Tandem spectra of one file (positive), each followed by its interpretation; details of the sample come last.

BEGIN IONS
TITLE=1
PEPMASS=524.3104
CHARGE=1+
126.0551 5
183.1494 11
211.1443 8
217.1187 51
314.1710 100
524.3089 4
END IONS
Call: Likely formula C25H41N5O7 ([M+H]+, ion C25H42N5O7+). RT = 1.9 min.
Chance of each structure for C25H41N5O7 [M+H]+: CCC(C)C(NC(=O)C1CCCN1)C(=O)N1CCCC1C(=O)N1CCCC1C(=O)NC(C(=O)O)C(C)O (in silico) 0.16 | CC(C)CC(NC(=O)C1CCCN1)C(=O)N1CCCC1C(=O)N1CCCC1C(=O)NC(C(=O)O)C(C)O (in silico) 0.08 | not listed 0.76
Peaks: 524.3089 C25H42N5O7+ (precursor) | 314.1710 C14H24N3O5+ | 217.1187 C9H17N2O4+ | 211.1443 C11H19N2O2+ | 183.1494 C10H19N2O+ | 126.0551 C6H8NO2+

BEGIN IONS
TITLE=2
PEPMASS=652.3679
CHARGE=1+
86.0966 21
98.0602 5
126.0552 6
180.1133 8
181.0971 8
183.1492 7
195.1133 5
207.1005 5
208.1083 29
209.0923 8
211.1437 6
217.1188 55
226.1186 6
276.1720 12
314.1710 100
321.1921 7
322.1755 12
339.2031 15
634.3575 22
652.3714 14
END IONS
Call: Likely formula C30H49N7O9 ([M+H]+, ion C30H50N7O9+). RT = 1.9 min.
Chance of each structure for C30H49N7O9 [M+H]+: CC(C)CC(NC(=O)C1CCCN1C(=O)C(N)CCC(N)=O)C(=O)N1CCCC1C(=O)N1CCCC1C(=O)NC(C(=O)O)C(C)O (in silico) 0.16 | not listed 0.84
Peaks: 652.3714 C30H50N7O9+ (precursor) | 634.3575 C30H48N7O8+ | 322.1755 C16H24N3O4+ | 314.1710 C14H24N3O5+ | 226.1186 C10H16N3O3+ | 217.1188 C9H17N2O4+ | 211.1437 C11H19N2O2+ | 209.0923 C10H13N2O3+ | 208.1083 C10H14N3O2+ | 195.1133 C10H15N2O2+ | 183.1492 C10H19N2O+ | 181.0971 C9H13N2O2+ | 180.1133 C9H14N3O+ | 126.0552 C6H8NO2+ | 98.0602 C5H8NO+ | 86.0966 C5H12N+

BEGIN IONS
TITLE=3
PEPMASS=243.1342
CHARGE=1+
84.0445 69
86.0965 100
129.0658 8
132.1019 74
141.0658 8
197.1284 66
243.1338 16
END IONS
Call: The ion is C11H19N2O4+. May be an in-source fragment. RT = 2.0 min.
Peaks: 243.1338 C11H19N2O4+ (precursor) | 197.1284 C10H17N2O2+ | 141.0658 C6H9N2O2+ | 132.1019 C6H14NO2+ | 129.0658 C5H9N2O2+ | 86.0965 C5H12N+ | 84.0445 C4H6NO+

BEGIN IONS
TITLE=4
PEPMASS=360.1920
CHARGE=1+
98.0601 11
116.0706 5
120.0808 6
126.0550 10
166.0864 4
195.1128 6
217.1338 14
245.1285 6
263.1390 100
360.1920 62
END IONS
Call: The ion is C19H26N3O4+. RT = 2.1 min.
Peaks: 360.1920 C19H26N3O4+ (precursor) | 263.1390 C14H19N2O3+ | 245.1285 C14H17N2O2+ | 217.1338 C13H17N2O+ | 195.1128 C10H15N2O2+ | 166.0864 C9H12NO2+ | 126.0550 C6H8NO2+ | 120.0808 C8H10N+ | 116.0706 C5H10NO2+ | 98.0601 C5H8NO+

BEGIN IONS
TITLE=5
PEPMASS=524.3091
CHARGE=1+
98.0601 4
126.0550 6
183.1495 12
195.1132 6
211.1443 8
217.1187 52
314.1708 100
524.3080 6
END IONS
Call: Likely formula C25H41N5O7 ([M+H]+, ion C25H42N5O7+). Class: Polypeptides. RT = 2.1 min.
Chance of each structure for C25H41N5O7 [M+H]+: CCC(C)C(NC(=O)C1CCCN1)C(=O)N1CCCC1C(=O)N1CCCC1C(=O)NC(C(=O)O)C(C)O (in silico) 0.16 | CC(C)CC(NC(=O)C1CCCN1)C(=O)N1CCCC1C(=O)N1CCCC1C(=O)NC(C(=O)O)C(C)O (in silico) 0.08 | not listed 0.76
Peaks: 524.3080 C25H42N5O7+ (precursor) | 314.1708 C14H24N3O5+ | 217.1187 C9H17N2O4+ | 211.1443 C11H19N2O2+ | 195.1132 C10H15N2O2+ | 183.1495 C10H19N2O+ | 126.0550 C6H8NO2+ | 98.0601 C5H8NO+

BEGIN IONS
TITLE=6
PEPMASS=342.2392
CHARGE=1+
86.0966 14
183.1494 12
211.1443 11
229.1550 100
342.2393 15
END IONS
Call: C17H31N3O4, seen as [M+H]+. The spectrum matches diprotin A, C(C)C(C)C(NC(=O)C1CCCN1C(=O)C(N)C(C)CC)C(=O)O (MSI level 2). Regioisomers cannot be ruled out by MS2. RT = 2.2 min.
Peaks: 342.2393 C17H32N3O4+ (precursor) | 229.1550 C11H21N2O3+ | 211.1443 C11H19N2O2+ | 183.1494 C10H19N2O+ | 86.0966 C5H12N+

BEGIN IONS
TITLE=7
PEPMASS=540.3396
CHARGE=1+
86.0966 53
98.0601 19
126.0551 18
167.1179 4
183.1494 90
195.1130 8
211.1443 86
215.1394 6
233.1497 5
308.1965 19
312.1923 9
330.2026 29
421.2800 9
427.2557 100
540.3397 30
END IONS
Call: Likely formula C26H45N5O7 ([M+H]+, ion C26H46N5O7+). RT = 2.2 min.
Chance of each structure for C26H45N5O7 [M+H]+: CCC(C)C(N)C(=O)N1CCCC1C(=O)N1CCCC1C(=O)NC(CC(C)C)C(=O)NC(C(=O)O)C(C)O 0.46 | CCC(C)C(N)C(=O)N1CCCC1C(=O)N1CCCC1C(=O)NC(C(=O)NC(C(=O)O)C(C)O)C(C)CC (in silico) 0.04 | CC(C)CC(N)C(=O)N1CCCC1C(=O)N1CCCC1C(=O)NC(CC(C)C)C(=O)NC(C(=O)O)C(C)O (in silico) 0.03 | not listed 0.47
Peaks: 540.3397 C26H46N5O7+ (precursor) | 427.2557 C20H35N4O6+ | 421.2800 C22H37N4O4+ | 330.2026 C15H28N3O5+ | 312.1923 C15H26N3O4+ | 308.1965 C16H26N3O3+ | 233.1497 C10H21N2O4+ | 215.1394 C10H19N2O3+ | 211.1443 C11H19N2O2+ | 195.1130 C10H15N2O2+ | 183.1494 C10H19N2O+ | 167.1179 C9H15N2O+ | 126.0551 C6H8NO2+ | 98.0601 C5H8NO+ | 86.0966 C5H12N+

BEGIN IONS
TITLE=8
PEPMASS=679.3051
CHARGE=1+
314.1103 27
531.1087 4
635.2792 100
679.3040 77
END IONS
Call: Unassigned. RT = 2.3 min

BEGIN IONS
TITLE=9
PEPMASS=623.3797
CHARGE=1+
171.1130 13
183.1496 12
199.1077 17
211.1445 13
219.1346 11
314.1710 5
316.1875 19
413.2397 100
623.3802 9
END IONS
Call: Likely formula C30H50N6O8 ([M+H]+, ion C30H51N6O8+). Class: Polypeptides. RT = 2.3 min.
Chance of each structure for C30H50N6O8 [M+H]+: CCC(C)C(NC(=O)C1CCCN1)C(=O)N1CCCC1C(=O)N1CCCC1C(=O)NC(C(=O)NC(C(=O)O)C(C)C)C(C)O (in silico) 0.18 | not listed 0.82
Peaks: 623.3802 C30H51N6O8+ (precursor) | 413.2397 C19H33N4O6+ | 316.1875 C14H26N3O5+ | 314.1710 C14H24N3O5+ | 211.1445 C11H19N2O2+ | 199.1077 C9H15N2O3+ | 183.1496 C10H19N2O+ | 171.1130 C8H15N2O2+

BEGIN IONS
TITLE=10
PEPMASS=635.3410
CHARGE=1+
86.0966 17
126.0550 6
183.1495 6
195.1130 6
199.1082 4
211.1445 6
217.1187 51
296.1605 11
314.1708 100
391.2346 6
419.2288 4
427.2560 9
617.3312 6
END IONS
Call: Likely formula C30H46N6O9 ([M+H]+, ion C30H47N6O9+). Class: Polypeptides. RT = 2.3 min.
Chance of each structure for C30H46N6O9 [M+H]+: CC(C)CC(NC(=O)C1CCCN1C(=O)C1CCC(=O)N1)C(=O)N1CCCC1C(=O)N1CCCC1C(=O)NC(C(=O)O)C(C)O (in silico) 0.13 | CCC(C)C(NC(=O)C1CCCN1C(=O)C1CCC(=O)N1)C(=O)N1CCCC1C(=O)N1CCCC1C(=O)NC(C(=O)O)C(C)O (in silico) 0.03 | not listed 0.84
Peaks: 617.3312 C30H45N6O8+ | 427.2560 C20H35N4O6+ | 314.1708 C14H24N3O5+ | 296.1605 C14H22N3O4+ | 217.1187 C9H17N2O4+ | 211.1445 C11H19N2O2+ | 199.1082 C9H15N2O3+ | 195.1130 C10H15N2O2+ | 183.1495 C10H19N2O+ | 126.0550 C6H8NO2+ | 86.0966 C5H12N+

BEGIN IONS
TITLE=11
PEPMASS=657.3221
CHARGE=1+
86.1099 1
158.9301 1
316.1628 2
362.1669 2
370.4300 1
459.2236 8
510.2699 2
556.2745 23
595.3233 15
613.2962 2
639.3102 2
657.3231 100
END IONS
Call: Likely formula C30H46N6O9 ([M+Na]+, ion C30H46N6NaO9+). RT = 2.3 min.
Chance of each structure for C30H46N6O9 [M+Na]+: CC(C)CC(NC(=O)C1CCCN1C(=O)C1CCC(=O)N1)C(=O)N1CCCC1C(=O)N1CCCC1C(=O)NC(C(=O)O)C(C)O (in silico) 0.13 | CCC(C)C(NC(=O)C1CCCN1C(=O)C1CCC(=O)N1)C(=O)N1CCCC1C(=O)N1CCCC1C(=O)NC(C(=O)O)C(C)O (in silico) 0.07 | not listed 0.80
Peaks: 657.3231 C30H46N6NaO9+ (precursor) | 639.3102 C30H44N6NaO8+ | 595.3233 C29H44N6NaO6+ | 556.2745 C26H39N5NaO7+ | 362.1669 C13H24N5O7+

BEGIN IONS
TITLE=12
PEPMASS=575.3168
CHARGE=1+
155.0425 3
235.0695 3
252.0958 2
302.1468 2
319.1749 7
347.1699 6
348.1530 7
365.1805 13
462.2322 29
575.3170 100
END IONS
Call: Likely formula C26H44N6O7 ([M+Na]+, ion C26H44N6NaO7+). RT = 2.3 min.
Peaks: 575.3170 C26H44N6NaO7+ (precursor) | 462.2322 C20H33N5NaO6+ | 365.1805 C15H26N4NaO5+ | 347.1699 C15H24N4NaO4+ | 252.0958 C9H15N3NaO4+ | 155.0425 C4H8N2NaO3+

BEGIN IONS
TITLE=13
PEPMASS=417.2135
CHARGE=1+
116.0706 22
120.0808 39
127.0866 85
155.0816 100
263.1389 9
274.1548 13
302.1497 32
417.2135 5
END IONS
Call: Likely formula C21H28N4O5 ([M+H]+, ion C21H29N4O5+). RT = 2.4 min.
Chance of each structure for C21H28N4O5 [M+H]+: NCC(=O)N1CCCC1C(=O)NC(Cc1ccccc1)C(=O)N1CCCC1C(=O)O (in silico) 0.21 | not listed 0.79
Peaks: 417.2135 C21H29N4O5+ (precursor) | 302.1497 C16H20N3O3+ | 274.1548 C15H20N3O2+ | 263.1389 C14H19N2O3+ | 155.0816 C7H11N2O2+ | 127.0866 C6H11N2O+ | 120.0808 C8H10N+ | 116.0706 C5H10NO2+

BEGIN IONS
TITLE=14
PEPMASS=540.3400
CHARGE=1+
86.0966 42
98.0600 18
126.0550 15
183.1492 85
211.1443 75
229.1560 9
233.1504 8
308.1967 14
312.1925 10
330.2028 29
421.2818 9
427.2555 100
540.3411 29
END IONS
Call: Likely formula C26H45N5O7 ([M+H]+, ion C26H46N5O7+). Class: Polypeptides. RT = 2.4 min.
Chance of each structure for C26H45N5O7 [M+H]+: CCC(C)C(N)C(=O)N1CCCC1C(=O)N1CCCC1C(=O)NC(CC(C)C)C(=O)NC(C(=O)O)C(C)O 0.46 | CCC(C)C(N)C(=O)N1CCCC1C(=O)N1CCCC1C(=O)NC(C(=O)NC(C(=O)O)C(C)O)C(C)CC (in silico) 0.04 | CC(C)CC(N)C(=O)N1CCCC1C(=O)N1CCCC1C(=O)NC(CC(C)C)C(=O)NC(C(=O)O)C(C)O (in silico) 0.03 | not listed 0.47
Peaks: 540.3411 C26H46N5O7+ (precursor) | 427.2555 C20H35N4O6+ | 421.2818 C22H37N4O4+ | 330.2028 C15H28N3O5+ | 312.1925 C15H26N3O4+ | 308.1967 C16H26N3O3+ | 233.1504 C10H21N2O4+ | 211.1443 C11H19N2O2+ | 183.1492 C10H19N2O+ | 126.0550 C6H8NO2+ | 98.0600 C5H8NO+ | 86.0966 C5H12N+

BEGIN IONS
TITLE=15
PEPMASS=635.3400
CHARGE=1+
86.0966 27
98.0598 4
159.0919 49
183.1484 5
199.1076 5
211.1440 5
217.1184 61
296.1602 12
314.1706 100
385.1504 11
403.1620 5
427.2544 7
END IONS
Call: Likely formula C30H46N6O9 ([M+H]+, ion C30H47N6O9+). RT = 2.4 min.
Chance of each structure for C30H46N6O9 [M+H]+: CC(C)CC(NC(=O)C1CCCN1C(=O)C1CCC(=O)N1)C(=O)N1CCCC1C(=O)N1CCCC1C(=O)NC(C(=O)O)C(C)O (in silico) 0.13 | CCC(C)C(NC(=O)C1CCCN1C(=O)C1CCC(=O)N1)C(=O)N1CCCC1C(=O)N1CCCC1C(=O)NC(C(=O)O)C(C)O (in silico) 0.03 | not listed 0.84
Peaks: 427.2544 C20H35N4O6+ | 403.1620 C19H23N4O6+ | 314.1706 C14H24N3O5+ | 296.1602 C14H22N3O4+ | 217.1184 C9H17N2O4+ | 211.1440 C11H19N2O2+ | 199.1076 C9H15N2O3+ | 159.0919 C10H11N2+ | 98.0598 C5H8NO+ | 86.0966 C5H12N+

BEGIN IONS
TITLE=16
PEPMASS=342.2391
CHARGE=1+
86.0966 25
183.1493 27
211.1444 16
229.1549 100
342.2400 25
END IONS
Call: [M+H]+ of C17H31N3O4: diprotin A, CCC(C)C(N)C(=O)N1CCCC1C(=O)NC(C(=O)O)C(C)CC, or an isomer much like it. RT = 2.4 min.
Chance of each structure for C17H31N3O4 [M+H]+: diprotin A, CCC(C)C(N)C(=O)N1CCCC1C(=O)NC(C(=O)O)C(C)CC 0.20 | Leu-Pro-Ile, CCC(C)C(NC(=O)C1CCCN1C(=O)C(N)CC(C)C)C(=O)O 0.07 | Ile-Pro-Leu, CCC(C)C(N)C(=O)N1CCCC1C(=O)NC(CC(C)C)C(=O)O 0.06 | Leu-Pro-Leu, CC(C)CC(N)C(=O)N1CCCC1C(=O)NC(CC(C)C)C(=O)O 0.05 | not listed 0.62
Peaks: 342.2400 C17H32N3O4+ (precursor) | 229.1549 C11H21N2O3+ | 211.1444 C11H19N2O2+ | 183.1493 C10H19N2O+ | 86.0966 C5H12N+

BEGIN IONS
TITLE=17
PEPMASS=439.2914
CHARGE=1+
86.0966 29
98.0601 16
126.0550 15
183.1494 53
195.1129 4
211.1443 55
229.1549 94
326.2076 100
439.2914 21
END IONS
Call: Likely formula C22H38N4O5 ([M+H]+, ion C22H39N4O5+). Class: Polypeptides. RT = 2.4 min.
Chance of each structure for C22H38N4O5 [M+H]+: CC(C)CC(N)C(=O)N1CCCC1C(=O)N1CCCC1C(=O)NC(CC(C)C)C(=O)O 0.09 | CCC(C)C(N)C(=O)N1CCCC1C(=O)N1CCCC1C(=O)NC(CC(C)C)C(=O)O (in silico) 0.07 | CCC(C)C(NC(=O)C1CCCN1C(=O)C1CCCN1C(=O)C(N)CC(C)C)C(=O)O (in silico) 0.04 | CCC(C)C(N)C(=O)N1CCCC1C(=O)N1CCCC1C(=O)NC(C(=O)O)C(C)CC (in silico) 0.04 | not listed 0.76
Peaks: 439.2914 C22H39N4O5+ (precursor) | 326.2076 C16H28N3O4+ | 229.1549 C11H21N2O3+ | 211.1443 C11H19N2O2+ | 195.1129 C10H15N2O2+ | 183.1494 C10H19N2O+ | 126.0550 C6H8NO2+ | 98.0601 C5H8NO+ | 86.0966 C5H12N+

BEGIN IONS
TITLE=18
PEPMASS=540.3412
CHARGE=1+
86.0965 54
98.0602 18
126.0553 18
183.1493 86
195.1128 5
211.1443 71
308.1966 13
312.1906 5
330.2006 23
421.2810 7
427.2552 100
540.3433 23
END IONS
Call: Likely formula C26H45N5O7 ([M+H]+, ion C26H46N5O7+). RT = 2.5 min.
Chance of each structure for C26H45N5O7 [M+H]+: CCC(C)C(N)C(=O)N1CCCC1C(=O)N1CCCC1C(=O)NC(CC(C)C)C(=O)NC(C(=O)O)C(C)O 0.46 | CCC(C)C(N)C(=O)N1CCCC1C(=O)N1CCCC1C(=O)NC(C(=O)NC(C(=O)O)C(C)O)C(C)CC (in silico) 0.04 | CC(C)CC(N)C(=O)N1CCCC1C(=O)N1CCCC1C(=O)NC(CC(C)C)C(=O)NC(C(=O)O)C(C)O (in silico) 0.03 | not listed 0.47
Peaks: 540.3433 C26H46N5O7+ (precursor) | 427.2552 C20H35N4O6+ | 421.2810 C22H37N4O4+ | 308.1966 C16H26N3O3+ | 211.1443 C11H19N2O2+ | 195.1128 C10H15N2O2+ | 183.1493 C10H19N2O+ | 126.0553 C6H8NO2+ | 98.0602 C5H8NO+ | 86.0965 C5H12N+

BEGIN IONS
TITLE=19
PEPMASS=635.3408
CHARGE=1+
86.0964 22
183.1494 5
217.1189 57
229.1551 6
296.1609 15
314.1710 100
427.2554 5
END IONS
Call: Likely formula C30H46N6O9 ([M+H]+, ion C30H47N6O9+). Class: Polypeptides. RT = 2.5 min.
Chance of each structure for C30H46N6O9 [M+H]+: CC(C)CC(NC(=O)C1CCCN1C(=O)C1CCC(=O)N1)C(=O)N1CCCC1C(=O)N1CCCC1C(=O)NC(C(=O)O)C(C)O (in silico) 0.13 | CCC(C)C(NC(=O)C1CCCN1C(=O)C1CCC(=O)N1)C(=O)N1CCCC1C(=O)N1CCCC1C(=O)NC(C(=O)O)C(C)O (in silico) 0.03 | not listed 0.84
Peaks: 427.2554 C20H35N4O6+ | 314.1710 C14H24N3O5+ | 296.1609 C14H22N3O4+ | 229.1551 C11H21N2O3+ | 183.1494 C10H19N2O+ | 86.0964 C5H12N+

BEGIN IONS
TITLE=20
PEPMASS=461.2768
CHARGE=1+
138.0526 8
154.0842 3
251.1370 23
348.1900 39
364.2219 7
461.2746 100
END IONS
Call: Unassigned. RT = 2.6 min

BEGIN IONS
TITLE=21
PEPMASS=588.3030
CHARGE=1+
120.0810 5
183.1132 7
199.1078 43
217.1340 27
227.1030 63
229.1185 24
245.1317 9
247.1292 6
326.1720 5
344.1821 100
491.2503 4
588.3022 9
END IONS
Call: Likely formula C29H41N5O8 ([M+H]+, ion C29H42N5O8+). RT = 2.6 min.
Chance of each structure for C29H41N5O8 [M+H]+: CC(C)C(NC(=O)C(CCC(=O)O)NC(=O)C1CCCN1C(=O)C(Cc1ccccc1)NC(=O)C1CCCN1)C(=O)O (in silico) 0.18 | CC(C)C(NC(=O)C(CCC(=O)O)NC(=O)C1CCCN1C(=O)C1CCCN1C(=O)C(N)Cc1ccccc1)C(=O)O (in silico) 0.03 | not listed 0.79
Peaks: 588.3022 C29H42N5O8+ (precursor) | 491.2503 C24H35N4O7+ | 344.1821 C15H26N3O6+ | 326.1720 C15H24N3O5+ | 247.1292 C10H19N2O5+ | 245.1317 C19H17+ | 229.1185 C10H17N2O4+ | 227.1030 C10H15N2O4+ | 217.1340 C13H17N2O+ | 199.1078 C9H15N2O3+ | 183.1132 C9H15N2O2+ | 120.0810 C8H10N+

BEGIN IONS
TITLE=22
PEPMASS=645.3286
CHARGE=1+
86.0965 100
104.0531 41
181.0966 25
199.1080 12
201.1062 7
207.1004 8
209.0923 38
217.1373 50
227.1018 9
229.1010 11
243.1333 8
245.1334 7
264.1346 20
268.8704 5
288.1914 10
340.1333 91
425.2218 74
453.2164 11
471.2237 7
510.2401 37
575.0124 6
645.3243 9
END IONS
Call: Likely formula C28H48N6O9S ([M+H]+, ion C28H49N6O9S+). RT = 2.7 min.
Chance of each structure for C28H48N6O9S [M+H]+: CCC(C)C(NC(=O)C(CCSC)NC(=O)C1CCCN1C(=O)C(N)CCC(=O)O)C(=O)NCC(=O)NC(C(=O)O)C(C)C 0.30 | CSCCC(NC(=O)C1CCCN1C(=O)C(N)CCC(=O)O)C(=O)NC(CC(C)C)C(=O)NCC(=O)NC(C(=O)O)C(C)C (in silico) 0.06 | not listed 0.64
Peaks: 645.3243 C28H49N6O9S+ (precursor) | 471.2237 C16H35N6O8S+ | 288.1914 C13H26N3O4+ | 264.1346 C13H18N3O3+ | 245.1334 C19H17+ | 243.1333 C11H19N2O4+ | 217.1373 C10H21N2OS+ | 209.0923 C10H13N2O3+ | 201.1062 C9H17N2OS+ | 199.1080 C9H15N2O3+ | 181.0966 C9H13N2O2+ | 104.0531 C4H10NS+ | 86.0965 C5H12N+

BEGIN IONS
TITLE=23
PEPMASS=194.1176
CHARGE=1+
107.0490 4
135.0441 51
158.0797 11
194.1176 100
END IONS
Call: The ion is C11H16NO2+. RT = 2.8 min.
Peaks: 194.1176 C11H16NO2+ (precursor) | 135.0441 C8H7O2+ | 107.0490 C7H7O+

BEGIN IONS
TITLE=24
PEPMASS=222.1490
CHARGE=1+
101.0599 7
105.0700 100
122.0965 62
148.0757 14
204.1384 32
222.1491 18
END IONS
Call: The ion is C13H20NO2+. Class: Fatty Acyls. RT = 2.8 min.
Peaks: 222.1491 C13H20NO2+ (precursor) | 204.1384 C13H18NO+ | 148.0757 C9H10NO+ | 122.0965 C8H12N+ | 105.0700 C8H9+ | 101.0599 C5H9O2+

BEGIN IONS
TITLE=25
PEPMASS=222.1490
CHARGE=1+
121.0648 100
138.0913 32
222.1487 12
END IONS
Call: The ion is C13H20NO2+. Class: Phenols. RT = 2.9 min.
Peaks: 222.1487 C13H20NO2+ (precursor) | 138.0913 C8H12NO+ | 121.0648 C8H9O+

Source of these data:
Species: Bacillus subtilis
Instrument: Q Exactive
Run details: genotype: wild type; time: 96 h; medium: LB agar
Project: Pseud Bac timecourse 2
Accession: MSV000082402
